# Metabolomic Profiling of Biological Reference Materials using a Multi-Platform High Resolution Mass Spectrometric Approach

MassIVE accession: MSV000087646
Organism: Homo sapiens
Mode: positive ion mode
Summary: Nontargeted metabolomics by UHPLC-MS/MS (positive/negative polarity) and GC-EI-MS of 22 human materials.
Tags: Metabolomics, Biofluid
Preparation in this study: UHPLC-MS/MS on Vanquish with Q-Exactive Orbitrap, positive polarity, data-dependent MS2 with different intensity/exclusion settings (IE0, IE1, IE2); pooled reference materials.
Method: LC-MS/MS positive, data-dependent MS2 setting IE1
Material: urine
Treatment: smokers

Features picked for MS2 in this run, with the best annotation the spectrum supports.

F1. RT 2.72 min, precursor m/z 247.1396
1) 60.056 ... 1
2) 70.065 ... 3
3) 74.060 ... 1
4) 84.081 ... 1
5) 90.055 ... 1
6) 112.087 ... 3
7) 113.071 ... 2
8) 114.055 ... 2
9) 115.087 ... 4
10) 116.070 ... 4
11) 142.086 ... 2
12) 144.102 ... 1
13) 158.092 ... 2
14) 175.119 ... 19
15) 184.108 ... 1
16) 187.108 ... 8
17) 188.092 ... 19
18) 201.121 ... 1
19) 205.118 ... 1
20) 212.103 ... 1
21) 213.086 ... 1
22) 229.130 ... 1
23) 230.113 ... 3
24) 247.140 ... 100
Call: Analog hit: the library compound | CCC(=O)NC(CCCN=C(N)N)C(=O)O | [M+H]+ | delta +15.9949 | +O. Ion C9H19N4O4+, neutral C9H18N4O4. Most simply an extra oxygen (hydroxylated or oxidized form), position undetermined. The formula is firmer than the structure.
Peaks: m/z 247.140 C9H19N4O4+ precursor; m/z 230.113 C9H16N3O4+ (loss of NH3); m/z 229.130 C9H17N4O3+ (loss of H2O); m/z 212.103 C9H14N3O3+ (loss of H2O + NH3); m/z 205.118 C8H17N2O4+ (loss of CH2N2); m/z 188.092 C8H14NO4+ (loss of CH5N3); m/z 187.108 C8H15N2O3+ (loss of CH4N2O); m/z 184.108 C8H14N3O2+ (loss of CH5NO2); m/z 175.119 C6H15N4O2+ (loss of C3H4O2); m/z 158.092 C6H12N3O2+ (loss of C3H7NO2); m/z 144.102 C7H14NO2+ (loss of C2H5N3O2); m/z 142.086 C7H12NO2+ (loss of C2H7N3O2); m/z 116.070 C5H10NO2+ (loss of C4H9N3O2); m/z 115.087 C5H11N2O+ (loss of C4H8N2O3); m/z 113.071 C5H9N2O+ (loss of C4H10N2O3); m/z 112.087 C5H10N3+ (loss of C4H9NO4); m/z 90.055 C3H8NO2+ (loss of C6H11N3O2); m/z 74.060 C3H8NO+ (loss of C6H11N3O3); m/z 70.065 C4H8N+ (loss of C5H11N3O4)

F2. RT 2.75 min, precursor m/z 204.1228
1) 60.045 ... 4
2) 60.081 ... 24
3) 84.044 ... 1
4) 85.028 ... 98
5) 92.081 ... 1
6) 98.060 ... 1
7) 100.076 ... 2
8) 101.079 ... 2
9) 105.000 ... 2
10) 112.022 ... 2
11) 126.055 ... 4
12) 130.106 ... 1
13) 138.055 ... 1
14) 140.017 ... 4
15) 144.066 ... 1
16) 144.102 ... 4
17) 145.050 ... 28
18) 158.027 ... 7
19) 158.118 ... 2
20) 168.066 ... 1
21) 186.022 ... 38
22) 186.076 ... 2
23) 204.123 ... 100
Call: The ion is C9H18NO4+. Class: Carboxylic acids and derivatives.
Peaks: m/z 204.123 C9H18NO4+ precursor; m/z 145.050 C6H9O4+ (loss of C3H9N); m/z 85.028 C4H5O2+ (loss of C5H13NO2); m/z 60.081 C3H10N+ (loss of C6H8O4)

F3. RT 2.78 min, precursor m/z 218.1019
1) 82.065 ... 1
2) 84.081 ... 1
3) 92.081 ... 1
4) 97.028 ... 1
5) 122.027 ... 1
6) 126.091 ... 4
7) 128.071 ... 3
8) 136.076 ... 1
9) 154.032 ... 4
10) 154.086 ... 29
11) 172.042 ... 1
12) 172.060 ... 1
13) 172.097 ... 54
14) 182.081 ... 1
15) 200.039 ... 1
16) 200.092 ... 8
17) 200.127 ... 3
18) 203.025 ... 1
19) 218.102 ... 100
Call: Likely formula C9H15NO5 ([M+H]+, ion C9H16NO5+). Class: Carboxylic acids and derivatives.
Structure candidates for C9H15NO5 [M+H]+, most likely first: 6-amino-3,3-dimethyl-2-oxoheptanedioic acid, CC(C)(CCC(N)C(=O)O)C(=O)C(=O)O: 0.12; NC(CCCCCC(=O)C(=O)O)C(=O)O (in silico): 0.08; 2-amino-8-hydroxy-6,7-dioxononanoic acid, CC(O)C(=O)C(=O)CCCC(N)C(=O)O: 0.05; other: 0.75
Peaks: m/z 218.102 C9H16NO5+ precursor; m/z 200.092 C9H14NO4+ (loss of H2O); m/z 172.097 C8H14NO3+ (loss of CH2O2); m/z 154.086 C8H12NO2+ (loss of CH2O2 + H2O); m/z 128.071 C6H10NO2+ (loss of C3H6O3); m/z 126.091 C7H12NO+ (loss of C2H4O4)

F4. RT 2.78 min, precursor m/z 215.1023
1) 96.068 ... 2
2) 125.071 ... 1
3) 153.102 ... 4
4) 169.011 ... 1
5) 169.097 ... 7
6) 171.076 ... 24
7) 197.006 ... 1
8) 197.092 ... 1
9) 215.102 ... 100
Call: Likely formula C9H14N2O4 ([M+H]+, ion C9H15N2O4+).
Structure candidates for C9H14N2O4 [M+H]+, most likely first: CC(O)C(O)(Cc1cncn1C)C(=O)O (in silico): 0.12; other: 0.88
Peaks: m/z 215.102 C9H15N2O4+ precursor; m/z 197.092 C9H13N2O3+ (loss of H2O); m/z 171.076 C7H11N2O3+ (loss of C2H4O); m/z 169.097 C8H13N2O2+ (loss of CH2O2); m/z 153.102 C8H13N2O+ (loss of CH2O3); m/z 125.071 C6H9N2O+ (loss of C3H6O3)

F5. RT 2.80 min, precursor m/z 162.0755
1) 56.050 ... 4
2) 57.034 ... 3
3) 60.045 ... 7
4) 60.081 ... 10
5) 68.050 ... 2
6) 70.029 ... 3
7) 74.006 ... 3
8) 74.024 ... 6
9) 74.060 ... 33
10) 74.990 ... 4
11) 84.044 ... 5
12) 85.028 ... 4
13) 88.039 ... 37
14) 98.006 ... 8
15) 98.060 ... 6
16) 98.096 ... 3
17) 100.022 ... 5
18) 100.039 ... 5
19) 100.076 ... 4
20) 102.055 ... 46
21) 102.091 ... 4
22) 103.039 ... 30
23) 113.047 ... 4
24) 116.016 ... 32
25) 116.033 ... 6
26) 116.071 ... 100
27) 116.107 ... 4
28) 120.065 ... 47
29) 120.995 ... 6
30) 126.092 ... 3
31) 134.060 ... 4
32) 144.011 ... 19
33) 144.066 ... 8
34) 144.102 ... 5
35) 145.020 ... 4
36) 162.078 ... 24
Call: Likely formula C6H11NO4 ([M+H]+, ion C6H12NO4+).
Peaks: m/z 144.066 C6H10NO3+ (loss of H2O); m/z 120.065 C4H10NO3+ (loss of C2H2O); m/z 116.071 C5H10NO2+ (loss of CH2O2); m/z 116.033 C4H6NO3+ (loss of C2H6O); m/z 103.039 C4H7O3+ (loss of C2H5NO); m/z 102.055 C4H8NO2+ (loss of C2H4O2); m/z 100.076 C5H10NO+ (loss of CH2O3); m/z 100.039 C4H6NO2+ (loss of C2H6O2); m/z 98.060 C5H8NO+ (loss of CH2O2 + H2O); m/z 88.039 C3H6NO2+ (loss of C3H6O2); m/z 84.044 C4H6NO+ (loss of C2H6O3); m/z 74.060 C3H8NO+ (loss of C3H4O3); m/z 74.024 C2H4NO2+ (loss of C4H8O2); m/z 60.081 C3H10N+ (loss of C3H2O4); m/z 60.045 C2H6NO+ (loss of C4H6O3)

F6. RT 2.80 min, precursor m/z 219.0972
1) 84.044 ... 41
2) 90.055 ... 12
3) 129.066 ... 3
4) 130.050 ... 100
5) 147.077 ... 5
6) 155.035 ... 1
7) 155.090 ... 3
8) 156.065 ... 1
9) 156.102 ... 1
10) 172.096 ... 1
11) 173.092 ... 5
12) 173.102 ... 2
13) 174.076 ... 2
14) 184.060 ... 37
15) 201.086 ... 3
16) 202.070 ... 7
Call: Likely formula C8H14N2O5 ([M+H]+, ion C8H15N2O5+). Class: Carboxylic acids and derivatives.
Structure candidates for C8H14N2O5 [M+H]+, most likely first: N-lactoylglutamine, CC(O)C(=O)NC(CCC(N)=O)C(=O)O: 0.49; other: 0.51
Peaks: m/z 202.070 C8H12NO5+ (loss of NH3); m/z 184.060 C8H10NO4+ (loss of H2O + NH3); m/z 173.092 C7H13N2O3+ (loss of CH2O2); m/z 147.077 C5H11N2O3+ (loss of C3H4O2); m/z 130.050 C5H8NO3+ (loss of C3H7NO2); m/z 90.055 C3H8NO2+ (loss of C5H7NO3); m/z 84.044 C4H6NO+ (loss of C4H9NO4)

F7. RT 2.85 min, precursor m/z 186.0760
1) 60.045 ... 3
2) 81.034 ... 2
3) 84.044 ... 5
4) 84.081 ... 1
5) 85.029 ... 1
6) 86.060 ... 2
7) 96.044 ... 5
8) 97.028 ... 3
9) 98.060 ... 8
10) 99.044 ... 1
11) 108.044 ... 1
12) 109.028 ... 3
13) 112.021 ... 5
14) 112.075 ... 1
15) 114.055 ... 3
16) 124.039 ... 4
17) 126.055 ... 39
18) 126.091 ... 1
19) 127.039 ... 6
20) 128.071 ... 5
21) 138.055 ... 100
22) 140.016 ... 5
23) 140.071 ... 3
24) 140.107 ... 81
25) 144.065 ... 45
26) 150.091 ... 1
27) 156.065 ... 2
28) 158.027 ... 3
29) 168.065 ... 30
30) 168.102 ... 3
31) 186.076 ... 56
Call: The ion is C8H12NO4+.
Peaks: m/z 186.076 C8H12NO4+ precursor; m/z 168.065 C8H10NO3+ (loss of H2O); m/z 144.065 C6H10NO3+ (loss of C2H2O); m/z 138.055 C7H8NO2+ (loss of CH4O2); m/z 128.071 C6H10NO2+ (loss of C2H2O2); m/z 127.039 C6H7O3+ (loss of C2H5NO); m/z 126.055 C6H8NO2+ (loss of C2H4O2); m/z 98.060 C5H8NO+ (loss of C3H4O3); m/z 96.044 C5H6NO+ (loss of C3H6O3); m/z 84.044 C4H6NO+ (loss of C4H6O3)

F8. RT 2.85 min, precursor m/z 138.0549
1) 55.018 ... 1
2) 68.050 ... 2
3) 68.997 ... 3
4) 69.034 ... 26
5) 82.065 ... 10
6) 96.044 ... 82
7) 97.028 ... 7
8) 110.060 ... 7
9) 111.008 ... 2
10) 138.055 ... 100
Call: The ion is C7H8NO2+.
Peaks: m/z 138.055 C7H8NO2+ precursor; m/z 110.060 C6H8NO+ (loss of CO); m/z 97.028 C5H5O2+ (loss of C2H3N); m/z 96.044 C5H6NO+ (loss of C2H2O); m/z 82.065 C5H8N+ (loss of C2O2); m/z 69.034 C4H5O+ (loss of C3H3NO)

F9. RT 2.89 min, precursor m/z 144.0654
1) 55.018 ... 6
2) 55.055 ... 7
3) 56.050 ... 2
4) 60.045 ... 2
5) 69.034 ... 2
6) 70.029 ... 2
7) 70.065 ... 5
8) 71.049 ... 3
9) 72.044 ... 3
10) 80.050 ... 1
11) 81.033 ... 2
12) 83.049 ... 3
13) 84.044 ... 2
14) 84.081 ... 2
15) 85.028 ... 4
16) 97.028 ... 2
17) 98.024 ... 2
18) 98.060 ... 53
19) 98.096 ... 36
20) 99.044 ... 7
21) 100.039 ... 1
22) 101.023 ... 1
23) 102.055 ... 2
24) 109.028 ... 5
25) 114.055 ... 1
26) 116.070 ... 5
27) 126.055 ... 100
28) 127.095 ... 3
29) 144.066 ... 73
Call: The ion is C6H10NO3+. Co-elutes with F7, which gives this ion as a fragment: possibly formed in the source.
Peaks: m/z 144.066 C6H10NO3+ precursor; m/z 126.055 C6H8NO2+ (loss of H2O); m/z 116.070 C5H10NO2+ (loss of CO); m/z 109.028 C6H5O2+ (loss of H2O + NH3); m/z 99.044 C5H7O2+ (loss of CH3NO); m/z 98.060 C5H8NO+ (loss of CH2O2); m/z 70.065 C4H8N+ (loss of C2H2O3); m/z 55.055 C4H7+ (loss of C2H3NO3); m/z 55.018 C3H3O+ (loss of C3H7NO2)

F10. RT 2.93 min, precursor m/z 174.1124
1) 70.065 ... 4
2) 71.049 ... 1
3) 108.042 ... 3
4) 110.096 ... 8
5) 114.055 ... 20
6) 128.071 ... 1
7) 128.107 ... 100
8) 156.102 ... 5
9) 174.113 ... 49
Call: The ion is C8H16NO3+. Class: Carboxylic acids and derivatives.
Structure candidates for C8H15NO3 [M+H]+, most likely first: CC(C)CC(NCC=O)C(=O)O (in silico): 0.14; other: 0.86
Peaks: m/z 174.113 C8H16NO3+ precursor; m/z 156.102 C8H14NO2+ (loss of H2O); m/z 128.107 C7H14NO+ (loss of CH2O2); m/z 114.055 C5H8NO2+ (loss of C3H8O); m/z 110.096 C7H12N+ (loss of CH2O2 + H2O); m/z 70.065 C4H8N+ (loss of C4H8O3)

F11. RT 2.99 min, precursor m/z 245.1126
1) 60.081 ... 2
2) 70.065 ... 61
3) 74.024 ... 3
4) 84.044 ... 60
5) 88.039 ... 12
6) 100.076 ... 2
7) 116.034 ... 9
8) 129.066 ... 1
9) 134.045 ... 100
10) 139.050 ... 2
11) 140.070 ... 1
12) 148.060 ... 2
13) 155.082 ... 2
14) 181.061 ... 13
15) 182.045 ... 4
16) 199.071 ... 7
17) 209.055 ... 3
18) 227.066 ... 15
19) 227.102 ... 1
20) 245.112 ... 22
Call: Likely formula C10H16N2O5 ([M+H]+, ion C10H17N2O5+). Class: Carboxylic acids and derivatives.
Structure candidates for C10H16N2O5 [M+H]+, most likely first: Prolylglutamic acid, O=C(O)CCC(NC(=O)C1CCCN1)C(=O)O: 0.53; other: 0.47
Peaks: m/z 245.112 C10H17N2O5+ precursor; m/z 199.071 C8H11N2O4+ (loss of C2H6O); m/z 181.061 C8H9N2O3+ (loss of C2H8O2); m/z 134.045 C4H8NO4+ (loss of C6H9NO); m/z 116.034 C4H6NO3+ (loss of C6H11NO2); m/z 88.039 C3H6NO2+ (loss of C7H11NO3); m/z 84.044 C4H6NO+ (loss of C6H11NO4); m/z 70.065 C4H8N+ (loss of C6H9NO5)

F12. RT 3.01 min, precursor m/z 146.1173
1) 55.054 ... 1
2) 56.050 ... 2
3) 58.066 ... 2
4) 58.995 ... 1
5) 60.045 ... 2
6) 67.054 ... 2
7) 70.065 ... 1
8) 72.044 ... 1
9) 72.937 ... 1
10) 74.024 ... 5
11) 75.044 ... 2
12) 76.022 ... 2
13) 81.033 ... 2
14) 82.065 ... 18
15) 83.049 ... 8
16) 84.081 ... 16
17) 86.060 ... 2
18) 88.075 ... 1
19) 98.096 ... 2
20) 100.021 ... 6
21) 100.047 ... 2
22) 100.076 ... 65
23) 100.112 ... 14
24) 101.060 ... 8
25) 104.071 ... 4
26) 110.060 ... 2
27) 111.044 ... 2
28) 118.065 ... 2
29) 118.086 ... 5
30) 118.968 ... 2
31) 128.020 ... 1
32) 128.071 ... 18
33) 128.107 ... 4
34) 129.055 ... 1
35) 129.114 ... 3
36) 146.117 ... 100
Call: The ion is C7H16NO2+. Class: Carboxylic acids and derivatives.
Peaks: m/z 146.117 C7H16NO2+ precursor; m/z 128.107 C7H14NO+ (loss of H2O); m/z 118.086 C5H12NO2+ (loss of C2H4); m/z 104.071 C4H10NO2+ (loss of C3H6); m/z 101.060 C5H9O2+ (loss of C2H7N); m/z 100.112 C6H14N+ (loss of CH2O2); m/z 100.076 C5H10NO+ (loss of C2H6O); m/z 84.081 C5H10N+ (loss of C2H6O2); m/z 83.049 C5H7O+ (loss of C2H9NO); m/z 82.065 C5H8N+ (loss of C2H8O2); m/z 74.024 C2H4NO2+ (loss of C5H12)

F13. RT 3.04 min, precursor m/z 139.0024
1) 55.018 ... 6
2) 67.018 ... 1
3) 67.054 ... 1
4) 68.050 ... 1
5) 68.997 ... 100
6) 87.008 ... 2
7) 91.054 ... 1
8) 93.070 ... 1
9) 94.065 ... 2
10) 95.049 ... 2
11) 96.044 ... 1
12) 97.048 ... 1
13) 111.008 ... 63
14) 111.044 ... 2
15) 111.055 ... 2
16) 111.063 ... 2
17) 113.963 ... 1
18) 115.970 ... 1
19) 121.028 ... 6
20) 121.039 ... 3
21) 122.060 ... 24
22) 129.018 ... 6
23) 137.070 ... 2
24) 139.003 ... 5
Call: The ion is C6H3O4+. Another ion of the same compound would help confirm this.
Peaks: m/z 139.003 C6H3O4+ precursor; m/z 111.008 C5H3O3+ (loss of CO); m/z 68.997 C3HO2+ (loss of C3H2O2); m/z 55.018 C3H3O+ (loss of C3O3)

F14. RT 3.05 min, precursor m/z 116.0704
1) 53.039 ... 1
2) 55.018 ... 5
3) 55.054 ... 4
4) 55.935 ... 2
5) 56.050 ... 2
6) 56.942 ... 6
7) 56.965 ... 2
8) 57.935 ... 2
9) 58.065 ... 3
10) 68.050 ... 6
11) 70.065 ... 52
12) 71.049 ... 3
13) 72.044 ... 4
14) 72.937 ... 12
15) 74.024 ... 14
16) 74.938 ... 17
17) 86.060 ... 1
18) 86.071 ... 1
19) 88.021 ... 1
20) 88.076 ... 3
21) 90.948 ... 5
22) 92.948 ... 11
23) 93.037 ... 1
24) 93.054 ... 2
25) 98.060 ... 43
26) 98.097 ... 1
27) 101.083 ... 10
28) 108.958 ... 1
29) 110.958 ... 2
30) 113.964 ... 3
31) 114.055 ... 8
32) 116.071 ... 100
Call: The ion is C5H10NO2+. May be an in-source fragment.
Peaks: m/z 116.071 C5H10NO2+ precursor; m/z 98.060 C5H8NO+ (loss of H2O); m/z 88.076 C4H10NO+ (loss of CO); m/z 74.024 C2H4NO2+ (loss of C3H6); m/z 72.044 C3H6NO+ (loss of C2H4O); m/z 71.049 C4H7O+ (loss of CH3NO); m/z 70.065 C4H8N+ (loss of CH2O2); m/z 68.050 C4H6N+ (loss of CH4O2); m/z 58.065 C3H8N+ (loss of C2H2O2); m/z 55.054 C4H7+ (loss of CH3NO2); m/z 55.018 C3H3O+ (loss of C2H7NO)

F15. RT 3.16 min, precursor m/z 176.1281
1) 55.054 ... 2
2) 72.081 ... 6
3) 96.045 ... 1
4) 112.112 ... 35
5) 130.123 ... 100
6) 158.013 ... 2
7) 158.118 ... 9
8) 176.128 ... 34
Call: Likely formula C8H17NO3 ([M+H]+, ion C8H18NO3+). Class: Carboxylic acids and derivatives.
Structure candidates for C8H17NO3 [M+H]+, most likely first: 2-(1-hydroxypropan-2-ylamino)-3-methylbutanoic acid, CC(CO)NC(C(=O)O)C(C)C: 0.29; other: 0.71
Peaks: m/z 176.128 C8H18NO3+ precursor; m/z 158.118 C8H16NO2+ (loss of H2O); m/z 130.123 C7H16NO+ (loss of CH2O2); m/z 112.112 C7H14N+ (loss of CH2O2 + H2O); m/z 72.081 C4H10N+ (loss of C4H8O3)

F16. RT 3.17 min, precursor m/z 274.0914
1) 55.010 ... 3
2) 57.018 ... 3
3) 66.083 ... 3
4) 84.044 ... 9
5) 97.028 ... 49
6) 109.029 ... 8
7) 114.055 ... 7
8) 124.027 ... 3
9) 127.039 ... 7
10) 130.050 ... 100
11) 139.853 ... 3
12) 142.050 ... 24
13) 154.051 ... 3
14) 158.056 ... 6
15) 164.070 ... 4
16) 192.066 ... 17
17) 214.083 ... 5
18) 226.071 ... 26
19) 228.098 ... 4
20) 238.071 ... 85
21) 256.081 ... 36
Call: The ion is C11H16NO7+. Class: Carboxylic acids and derivatives.
Structure candidates for C11H17NO8 [M+H-H2O]+, most likely first: N-Fructosyl pyroglutamate, O=C(O)C1CCC(=O)N1CC1(O)OC(CO)C(O)C1O: 0.12; O=C(O)C1CCC(=O)N1CC1(O)OCC(O)C(O)C1O: 0.07; O=C(CN1C(=O)CCC1C(=O)O)C(O)C(O)C(O)CO: 0.04; other: 0.77
Peaks: m/z 256.081 C11H14NO6+ (loss of H2O); m/z 238.071 C11H12NO5+ (loss of 2 H2O); m/z 226.071 C10H12NO5+ (loss of CH4O2); m/z 192.066 C10H10NO3+ (loss of CH6O4); m/z 164.070 C9H10NO2+ (loss of C2H6O5); m/z 142.050 C6H8NO3+ (loss of C5H8O4); m/z 130.050 C5H8NO3+ (loss of C6H8O4); m/z 127.039 C6H7O3+ (loss of C5H9NO4); m/z 114.055 C5H8NO2+ (loss of C6H8O5); m/z 109.029 C6H5O2+ (loss of C5H11NO5); m/z 97.028 C5H5O2+ (loss of C6H11NO5); m/z 84.044 C4H6NO+ (loss of C7H10O6)

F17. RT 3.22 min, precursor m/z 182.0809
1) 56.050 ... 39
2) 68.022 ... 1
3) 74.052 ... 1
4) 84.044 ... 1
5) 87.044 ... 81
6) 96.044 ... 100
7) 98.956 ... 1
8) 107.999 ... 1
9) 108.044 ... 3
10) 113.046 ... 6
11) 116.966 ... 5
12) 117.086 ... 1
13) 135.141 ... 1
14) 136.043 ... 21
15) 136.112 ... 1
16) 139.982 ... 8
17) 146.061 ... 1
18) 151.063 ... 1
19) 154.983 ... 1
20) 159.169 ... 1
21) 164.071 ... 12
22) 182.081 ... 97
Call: The ion is C9H12NO3+.
Structure candidates for C9H11NO3 [M+H]+, most likely first: 4-(4-oxo-1-pyridinyl)butanoic acid, O=C(O)CCCn1ccc(=O)cc1: 0.37; O=C([O-])CCC[n+]1cccc(O)c1 (in silico): 0.03; other: 0.60
Peaks: m/z 182.081 C9H12NO3+ precursor; m/z 164.071 C9H10NO2+ (loss of H2O); m/z 96.044 C5H6NO+ (loss of C4H6O2); m/z 87.044 C4H7O2+ (loss of C5H5NO); m/z 56.050 C3H6N+ (loss of C6H6O3)

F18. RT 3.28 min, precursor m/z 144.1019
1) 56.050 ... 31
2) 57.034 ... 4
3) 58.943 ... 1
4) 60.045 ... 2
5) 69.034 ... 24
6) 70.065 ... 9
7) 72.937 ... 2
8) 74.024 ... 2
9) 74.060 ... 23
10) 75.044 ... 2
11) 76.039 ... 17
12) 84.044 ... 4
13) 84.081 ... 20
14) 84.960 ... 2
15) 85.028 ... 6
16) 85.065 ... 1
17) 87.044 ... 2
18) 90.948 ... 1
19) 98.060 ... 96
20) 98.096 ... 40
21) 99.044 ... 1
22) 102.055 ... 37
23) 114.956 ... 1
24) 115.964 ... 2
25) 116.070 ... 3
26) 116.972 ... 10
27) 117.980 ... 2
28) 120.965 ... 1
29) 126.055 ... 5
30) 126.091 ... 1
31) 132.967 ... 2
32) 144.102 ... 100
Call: The ion is C7H14NO2+.
Peaks: m/z 144.102 C7H14NO2+ precursor; m/z 102.055 C4H8NO2+ (loss of C3H6); m/z 98.096 C6H12N+ (loss of CH2O2); m/z 98.060 C5H8NO+ (loss of C2H6O); m/z 85.028 C4H5O2+ (loss of C3H9N); m/z 84.081 C5H10N+ (loss of C2H4O2); m/z 76.039 C2H6NO2+ (loss of C5H8); m/z 74.060 C3H8NO+ (loss of C4H6O); m/z 70.065 C4H8N+ (loss of C3H6O2); m/z 69.034 C4H5O+ (loss of C3H9NO); m/z 56.050 C3H6N+ (loss of C4H8O2)
